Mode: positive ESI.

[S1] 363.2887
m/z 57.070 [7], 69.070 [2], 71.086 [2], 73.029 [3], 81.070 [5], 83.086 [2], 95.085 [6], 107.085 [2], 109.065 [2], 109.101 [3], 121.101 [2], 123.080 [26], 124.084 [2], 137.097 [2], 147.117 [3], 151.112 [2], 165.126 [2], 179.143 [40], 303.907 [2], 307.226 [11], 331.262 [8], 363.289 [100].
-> Composition C23H39O3+; not identified further. Likely class: Fatty Acyls. Eluted at 359 s.
Peak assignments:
  363.289: C23H39O3+ (precursor)
  331.262: C22H35O2+ (CH4O lost)
  307.226: C19H31O3+ (C4H8 lost)
  179.143: C12H19O+
  151.112: C10H15O+
  147.117: C11H15+
  137.097: C9H13O+
  123.080: C8H11O+
  121.101: C9H13+
  109.101: C8H13+
  109.065: C7H9O+
  107.085: C8H11+
  95.085: C7H11+
  83.086: C6H11+
  81.070: C6H9+
  73.029: C3H5O2+
  71.086: C5H11+
  69.070: C5H9+
  57.070: C4H9+

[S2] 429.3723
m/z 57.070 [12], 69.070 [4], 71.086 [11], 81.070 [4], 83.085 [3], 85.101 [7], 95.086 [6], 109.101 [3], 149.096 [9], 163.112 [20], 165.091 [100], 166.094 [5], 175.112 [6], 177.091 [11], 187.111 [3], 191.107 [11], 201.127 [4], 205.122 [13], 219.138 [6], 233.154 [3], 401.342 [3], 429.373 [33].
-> Composition C29H49O2+; not identified further. Likely class: Prenol lipids. Eluted at 394 s.
Peak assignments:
  429.373: C29H49O2+ (precursor)
  219.138: C14H19O2+
  205.122: C13H17O2+
  191.107: C12H15O2+
  177.091: C11H13O2+
  175.112: C12H15O+
  165.091: C10H13O2+
  163.112: C11H15O+
  149.096: C10H13O+
  95.086: C7H11+
  85.101: C6H13+
  71.086: C5H11+
  57.070: C4H9+

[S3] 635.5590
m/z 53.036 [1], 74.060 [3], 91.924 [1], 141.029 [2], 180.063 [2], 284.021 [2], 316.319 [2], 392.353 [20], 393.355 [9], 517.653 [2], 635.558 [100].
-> No confident match or formula. Eluted at 412 s.

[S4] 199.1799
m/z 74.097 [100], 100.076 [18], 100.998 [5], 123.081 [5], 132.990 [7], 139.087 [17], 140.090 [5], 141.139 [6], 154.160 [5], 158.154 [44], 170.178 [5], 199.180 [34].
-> Composition C11H23N2O+; not identified further. Eluted at 379 s.
Peak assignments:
  199.180: C11H23N2O+ (precursor)
  158.154: C9H20NO+ (C2H3N lost)
  154.160: C10H20N+ (CH3NO lost)
  141.139: C8H17N2+ (C3H6O lost)
  100.076: C5H10NO+ (C6H13N lost)
  74.097: C4H12N+

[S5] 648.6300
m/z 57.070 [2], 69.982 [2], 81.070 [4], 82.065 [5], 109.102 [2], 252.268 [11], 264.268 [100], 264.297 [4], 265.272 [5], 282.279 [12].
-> Fragments are those of a ceramide. Mass fits Cer 18:1;O2/24:1, C42H81NO3, as [M+H]+. Double-bond positions are not determined. Eluted at 404 s.
Peak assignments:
  282.279: C18H36NO+
  264.268: C18H34N+
  252.268: C17H34N+
  82.065: C5H8N+

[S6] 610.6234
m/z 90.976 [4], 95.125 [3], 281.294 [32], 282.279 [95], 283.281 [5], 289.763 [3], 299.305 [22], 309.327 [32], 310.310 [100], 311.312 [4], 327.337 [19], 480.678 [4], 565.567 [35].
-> Composition C38H80N3O2+; not identified further. This ion alone may not settle the call. Eluted at 428 s.
Peak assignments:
  565.567: C36H73N2O2+ (C2H7N lost)
  327.337: C20H43N2O+
  310.310: C20H40NO+
  309.327: C20H41N2+
  299.305: C18H39N2O+
  282.279: C18H36NO+
  281.294: C18H37N2+

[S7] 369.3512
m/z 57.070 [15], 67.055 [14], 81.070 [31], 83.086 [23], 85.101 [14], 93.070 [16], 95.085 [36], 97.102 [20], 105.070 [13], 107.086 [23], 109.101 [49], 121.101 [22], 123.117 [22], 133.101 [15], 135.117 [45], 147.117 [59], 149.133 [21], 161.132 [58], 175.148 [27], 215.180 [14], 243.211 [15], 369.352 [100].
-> Composition C27H45+; not identified further. Likely class: Steroids and steroid derivatives. Eluted at 390 s.
Peak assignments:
  369.352: C27H45+ (precursor)
  243.211: C18H27+
  215.180: C16H23+
  175.148: C13H19+
  161.132: C12H17+
  149.133: C11H17+
  147.117: C11H15+
  135.117: C10H15+
  133.101: C10H13+
  123.117: C9H15+
  121.101: C9H13+
  109.101: C8H13+
  107.086: C8H11+
  105.070: C8H9+
  97.102: C7H13+
  95.085: C7H11+
  93.070: C7H9+
  85.101: C6H13+
  83.086: C6H11+
  81.070: C6H9+
  67.055: C5H7+
  57.070: C4H9+

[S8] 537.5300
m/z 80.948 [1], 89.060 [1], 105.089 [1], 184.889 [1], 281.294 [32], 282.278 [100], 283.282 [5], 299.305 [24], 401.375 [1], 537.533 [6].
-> Unassigned. Eluted at 350 s.

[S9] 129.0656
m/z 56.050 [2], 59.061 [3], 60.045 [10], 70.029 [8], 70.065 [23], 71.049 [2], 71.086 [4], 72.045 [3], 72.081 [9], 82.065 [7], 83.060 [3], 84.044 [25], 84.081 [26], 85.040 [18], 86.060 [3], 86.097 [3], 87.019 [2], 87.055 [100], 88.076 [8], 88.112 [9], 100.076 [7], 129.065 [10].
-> Composition C5H9N2O2+; not identified further. Eluted at 396 s.
Peak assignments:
  129.065: C5H9N2O2+ (precursor)
  87.055: C3H7N2O+ (C2H2O lost)
  85.040: C3H5N2O+ (C2H4O lost)
  84.044: C4H6NO+ (CH3NO lost)
  70.065: C4H8N+ (CHNO2 lost)
  70.029: C3H4NO+ (C2H5NO lost)
  60.045: C2H6NO+ (C3H3NO lost)

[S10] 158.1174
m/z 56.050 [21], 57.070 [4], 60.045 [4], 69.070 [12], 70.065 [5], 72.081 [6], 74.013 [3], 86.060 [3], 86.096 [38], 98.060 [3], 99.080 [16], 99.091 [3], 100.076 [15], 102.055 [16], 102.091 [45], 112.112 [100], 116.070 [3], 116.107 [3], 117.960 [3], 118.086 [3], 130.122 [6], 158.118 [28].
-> C8H16NO2+; most likely C8H15NO2 as [M+H]+. No structure assigned. Eluted at 387 s.
Peak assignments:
  158.118: C8H16NO2+ (precursor)
  130.122: C7H16NO+ (CO lost)
  112.112: C7H14N+ (CH2O2 lost)
  102.091: C5H12NO+ (C3H4O lost)
  102.055: C4H8NO2+ (C4H8 lost)
  100.076: C5H10NO+ (C3H6O lost)
  99.080: C6H11O+ (C2H5NO lost)
  86.096: C5H12N+ (C3H4O2 lost)
  72.081: C4H10N+ (C4H6O2 lost)
  70.065: C4H8N+ (C4H8O2 lost)
  69.070: C5H9+ (C3H7NO2 lost)
  60.045: C2H6NO+ (C6H10O lost)
  57.070: C4H9+
  56.050: C3H6N+
Candidates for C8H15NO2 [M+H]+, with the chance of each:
  2-(ethenylamino)-4-methylpentanoic acid, C=CNC(CC(C)C)C(=O)O, p=12%
  2-methyl-4-(2-methylpropyl)-1,3-oxazolidin-5-one, CC(C)CC1NC(C)OC1=O, p=4%
  not listed, p=84%

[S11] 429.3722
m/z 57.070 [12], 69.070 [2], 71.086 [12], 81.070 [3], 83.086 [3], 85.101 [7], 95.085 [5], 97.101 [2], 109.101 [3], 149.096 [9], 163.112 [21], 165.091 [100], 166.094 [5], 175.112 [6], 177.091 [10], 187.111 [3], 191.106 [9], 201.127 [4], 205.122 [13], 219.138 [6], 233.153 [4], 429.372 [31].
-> Composition C29H49O2+; not identified further. Likely class: Prenol lipids. Eluted at 362 s.
Peak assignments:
  429.372: C29H49O2+ (precursor)
  219.138: C14H19O2+
  205.122: C13H17O2+
  191.106: C12H15O2+
  177.091: C11H13O2+
  175.112: C12H15O+
  165.091: C10H13O2+
  163.112: C11H15O+
  149.096: C10H13O+
  95.085: C7H11+
  85.101: C6H13+
  71.086: C5H11+
  57.070: C4H9+

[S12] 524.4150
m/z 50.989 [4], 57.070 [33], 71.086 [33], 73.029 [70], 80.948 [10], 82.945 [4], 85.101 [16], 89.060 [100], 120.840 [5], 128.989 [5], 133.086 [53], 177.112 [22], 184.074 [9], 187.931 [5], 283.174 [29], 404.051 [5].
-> C27H58NO8+; most likely C27H54O8 as [M+NH4]+. No structure assigned. Likely class: Carboxylic acids and derivatives. Eluted at 343 s.
Peak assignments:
  283.174: C12H27O7+
  85.101: C6H13+
  73.029: C3H5O2+
  71.086: C5H11+
  57.070: C4H9+
Candidates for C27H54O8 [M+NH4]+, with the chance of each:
  CCCCCCCCCCCCCCOCCOCCOCCOCCOCCOCCOC=O (in silico), p=14%
  not listed, p=86%

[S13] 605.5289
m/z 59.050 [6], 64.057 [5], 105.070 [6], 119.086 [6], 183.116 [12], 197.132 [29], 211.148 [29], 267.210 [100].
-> Best ion formula, uncertain: C42H69O2+. Eluted at 378 s.
Peak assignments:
  267.210: C20H27+
  211.148: C16H19+
  197.132: C15H17+
  183.116: C14H15+
  119.086: C9H11+
  105.070: C8H9+
  59.050: C3H7O+

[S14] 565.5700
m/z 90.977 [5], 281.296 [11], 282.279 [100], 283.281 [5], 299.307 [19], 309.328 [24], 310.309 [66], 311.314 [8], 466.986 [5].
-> Unassigned. Eluted at 417 s.

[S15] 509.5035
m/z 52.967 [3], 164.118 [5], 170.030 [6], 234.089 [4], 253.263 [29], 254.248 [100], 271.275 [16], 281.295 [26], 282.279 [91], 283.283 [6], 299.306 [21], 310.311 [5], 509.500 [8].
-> C32H65N2O2+; most likely C32H64N2O2 as [M+H]+. No structure assigned. Likely class: Fatty Acyls. Eluted at 439 s.
Peak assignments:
  509.500: C32H65N2O2+ (precursor)
  310.311: C20H40NO+
  299.306: C18H39N2O+
  282.279: C18H36NO+
  281.295: C18H37N2+
  271.275: C16H35N2O+
  254.248: C16H32NO+
  253.263: C16H33N2+
Candidates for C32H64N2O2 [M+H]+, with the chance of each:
  N-[2-(tetradecanoylamino)ethyl]hexadecanamide, CCCCCCCCCCCCCCCC(=O)NCCNC(=O)CCCCCCCCCCCCC, p=50%
  not listed, p=50%

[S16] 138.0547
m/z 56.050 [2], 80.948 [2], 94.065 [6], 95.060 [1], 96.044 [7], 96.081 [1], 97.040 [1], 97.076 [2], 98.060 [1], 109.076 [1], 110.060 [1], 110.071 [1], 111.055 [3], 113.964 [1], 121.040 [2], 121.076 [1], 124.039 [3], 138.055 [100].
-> Composition C7H8NO2+; not identified further. Likely class: Pyridines and derivatives. Eluted at 354 s.
Peak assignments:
  138.055: C7H8NO2+ (precursor)
  124.039: C6H6NO2+ (CH2 lost)
  110.060: C6H8NO+ (CO lost)
  96.044: C5H6NO+ (C2H2O lost)
  94.065: C6H8N+ (CO2 lost)
  56.050: C3H6N+ (C4H2O2 lost)

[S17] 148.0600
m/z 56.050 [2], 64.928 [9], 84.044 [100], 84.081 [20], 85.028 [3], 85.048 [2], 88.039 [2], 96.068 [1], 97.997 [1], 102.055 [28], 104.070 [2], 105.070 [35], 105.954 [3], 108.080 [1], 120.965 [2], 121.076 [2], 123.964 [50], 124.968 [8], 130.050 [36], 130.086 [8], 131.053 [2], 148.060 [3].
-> glutamic acid, NC(CCC(=O)O)C(=O)O; C5H9NO4, [M+H]+. No standard was run. Likely class: Carboxylic acids and derivatives. Eluted at 373 s.
Peak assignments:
  148.060: C5H10NO4+ (precursor)
  130.050: C5H8NO3+ (H2O lost)
  102.055: C4H8NO2+ (CH2O2 lost)
  84.044: C4H6NO+ (CH2O2 + H2O lost)
Candidates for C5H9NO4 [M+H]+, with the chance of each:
  glutamic acid, NC(CCC(=O)O)C(=O)O, p=94%
  not listed, p=6%

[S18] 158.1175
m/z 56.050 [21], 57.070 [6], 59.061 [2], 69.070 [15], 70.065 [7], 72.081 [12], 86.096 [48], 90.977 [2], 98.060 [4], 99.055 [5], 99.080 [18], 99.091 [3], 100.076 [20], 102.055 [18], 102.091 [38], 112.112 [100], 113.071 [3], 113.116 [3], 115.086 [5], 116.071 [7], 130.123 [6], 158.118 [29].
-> C8H16NO2+; most likely C8H15NO2 as [M+H]+. No structure assigned. Eluted at 408 s.
Peak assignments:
  158.118: C8H16NO2+ (precursor)
  130.123: C7H16NO+ (CO lost)
  116.071: C5H10NO2+ (C3H6 lost)
  112.112: C7H14N+ (CH2O2 lost)
  102.091: C5H12NO+ (C3H4O lost)
  102.055: C4H8NO2+ (C4H8 lost)
  100.076: C5H10NO+ (C3H6O lost)
  99.080: C6H11O+ (C2H5NO lost)
  98.060: C5H8NO+ (C3H8O lost)
  86.096: C5H12N+ (C3H4O2 lost)
  72.081: C4H10N+ (C4H6O2 lost)
  70.065: C4H8N+ (C4H8O2 lost)
  69.070: C5H9+ (C3H7NO2 lost)
  57.070: C4H9+
  56.050: C3H6N+
Candidates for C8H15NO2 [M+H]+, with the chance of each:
  2-(ethenylamino)-4-methylpentanoic acid, C=CNC(CC(C)C)C(=O)O, p=12%
  2-methyl-4-(2-methylpropyl)-1,3-oxazolidin-5-one, CC(C)CC1NC(C)OC1=O, p=4%
  not listed, p=84%

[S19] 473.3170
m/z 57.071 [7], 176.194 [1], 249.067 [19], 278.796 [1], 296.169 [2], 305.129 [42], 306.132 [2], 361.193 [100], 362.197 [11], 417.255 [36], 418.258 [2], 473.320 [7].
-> C29H46O3P+; most likely C29H45O3P as [M+H]+. No structure assigned. Likely class: Benzene and substituted derivatives. Eluted at 365 s.
Peak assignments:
  473.320: C29H46O3P+ (precursor)
  417.255: C25H38O3P+ (C4H8 lost)
  361.193: C21H30O3P+
  305.129: C17H22O3P+
  249.067: C13H14O3P+
  57.071: C4H9+
Candidates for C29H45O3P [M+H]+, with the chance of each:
  CC(C)(C)c1ccc(OP(C)(=O)Oc2ccc(C(C)(C)C)cc2C(C)(C)C)c(C(C)(C)C)c1, p=25%
  bis(2,4-ditert-butylphenyl) methyl phosphite, COP(Oc1ccc(C(C)(C)C)cc1C(C)(C)C)Oc1ccc(C(C)(C)C)cc1C(C)(C)C, p=14%
  Cc1cc(C(C)(C)C)c(OP(O)Oc2ccc(C(C)(C)C)cc2C(C)(C)C)c(C(C)(C)C)c1, p=11%
  not listed, p=50%

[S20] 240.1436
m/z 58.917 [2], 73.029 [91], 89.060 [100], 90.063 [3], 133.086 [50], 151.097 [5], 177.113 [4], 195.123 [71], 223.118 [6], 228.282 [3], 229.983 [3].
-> Composition C9H22NO6+; not identified further. Likely class: Carboxylic acids and derivatives. Eluted at 407 s.
Peak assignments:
  223.118: C9H19O6+ (NH3 lost)
  195.123: C8H19O5+ (CH3NO lost)
  151.097: C6H15O4+ (C3H7NO2 lost)
  133.086: C6H13O3+
  89.060: C4H9O2+
  73.029: C3H5O2+

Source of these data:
Source given for the study: environmental samples
Acquired on: Q Exactive
Preparation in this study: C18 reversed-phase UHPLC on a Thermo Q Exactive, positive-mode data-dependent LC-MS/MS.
Method: C18 reversed-phase UHPLC, Q Exactive, positive mode
Dataset: EMP 500 Metabolomics
Accession: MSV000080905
